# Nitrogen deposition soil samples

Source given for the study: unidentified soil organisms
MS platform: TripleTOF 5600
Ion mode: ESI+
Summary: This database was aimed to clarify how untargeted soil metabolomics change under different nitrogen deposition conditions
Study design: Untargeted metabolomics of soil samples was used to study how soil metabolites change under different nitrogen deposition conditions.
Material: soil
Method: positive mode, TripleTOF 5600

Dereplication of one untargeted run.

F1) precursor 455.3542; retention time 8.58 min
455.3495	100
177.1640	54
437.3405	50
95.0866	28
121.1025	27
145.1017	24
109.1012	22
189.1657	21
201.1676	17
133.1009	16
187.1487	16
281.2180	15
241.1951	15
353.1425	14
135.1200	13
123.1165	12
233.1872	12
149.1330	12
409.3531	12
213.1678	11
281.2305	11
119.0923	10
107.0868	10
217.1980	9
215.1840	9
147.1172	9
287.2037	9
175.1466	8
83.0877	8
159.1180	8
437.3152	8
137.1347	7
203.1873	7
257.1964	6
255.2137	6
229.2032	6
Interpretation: Ion formula C30H47O3+; adduct and structure open. Class: Prenol lipids.
Possible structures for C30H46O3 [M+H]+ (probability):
- 0.14 Betulonic acid, C=C(C)C1CCC2(C(=O)O)CCC3(C)C(CCC4C5(C)CCC(=O)C(C)(C)C5CCC43C)C12
- 0.86 none of these
Peak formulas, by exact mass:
- m/z 95.0866 C7H11+
- m/z 107.0868 C8H11+
- m/z 109.1012 C8H13+
- m/z 121.1025 C9H13+
- m/z 123.1165 C9H15+
- m/z 133.1009 C10H13+
- m/z 145.1017 C11H13+
- m/z 147.1172 C11H15+
- m/z 149.1330 C11H17+
- m/z 159.1180 C12H15+
- m/z 175.1466 C13H19+
- m/z 177.1640 C13H21+
- m/z 187.1487 C14H19+
- m/z 233.1872 C16H25O+
- m/z 241.1951 C18H25+
- m/z 437.3405 C30H45O2+
- m/z 455.3495 precursor

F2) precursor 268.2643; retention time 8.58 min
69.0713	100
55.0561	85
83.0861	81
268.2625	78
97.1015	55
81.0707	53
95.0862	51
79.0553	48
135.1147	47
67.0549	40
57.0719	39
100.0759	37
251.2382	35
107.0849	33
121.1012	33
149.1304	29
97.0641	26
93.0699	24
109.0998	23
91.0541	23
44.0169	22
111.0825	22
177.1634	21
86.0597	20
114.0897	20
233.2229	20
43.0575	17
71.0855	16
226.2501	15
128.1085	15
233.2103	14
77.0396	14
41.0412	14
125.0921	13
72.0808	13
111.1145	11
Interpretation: Ion formula C17H34NO+; adduct and structure open. Class: Fatty Acyls.
Peak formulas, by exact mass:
- m/z 67.0549 C5H7+
- m/z 69.0713 C5H9+
- m/z 71.0855 C5H11+
- m/z 72.0808 C4H10N+
- m/z 77.0396 C6H5+
- m/z 79.0553 C6H7+
- m/z 81.0707 C6H9+
- m/z 83.0861 C6H11+
- m/z 86.0597 C4H8NO+
- m/z 91.0541 C7H7+
- m/z 93.0699 C7H9+
- m/z 95.0862 C7H11+
- m/z 97.0641 C6H9O+
- m/z 97.1015 C7H13+
- m/z 100.0759 C5H10NO+
- m/z 107.0849 C8H11+
- m/z 109.0998 C8H13+
- m/z 114.0897 C6H12NO+
- m/z 121.1012 C9H13+
- m/z 128.1085 C7H14NO+
- m/z 251.2382 C17H31O+
- m/z 268.2625 precursor

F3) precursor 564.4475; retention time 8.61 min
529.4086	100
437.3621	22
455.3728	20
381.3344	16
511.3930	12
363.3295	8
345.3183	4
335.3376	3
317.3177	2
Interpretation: Likely formula C30H58O8 ([M+NH4]+, ion C30H62NO8+). Class: Glycerolipids.
Possible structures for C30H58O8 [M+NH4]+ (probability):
- 0.49 bis(2,3-dihydroxypropyl) tetracosanedioate, O=C(CCCCCCCCCCCCCCCCCCCCCCC(=O)OCC(O)CO)OCC(O)CO
- 0.03 O=C(CCCCCCCCCCCCCCCCCCCCCCC(=O)OC(CO)CO)OC(CO)CO (in silico)
- 0.48 none of these
Peak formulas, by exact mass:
- m/z 437.3621 C27H49O4+
- m/z 455.3728 C27H51O5+
- m/z 529.4086 C30H57O7+
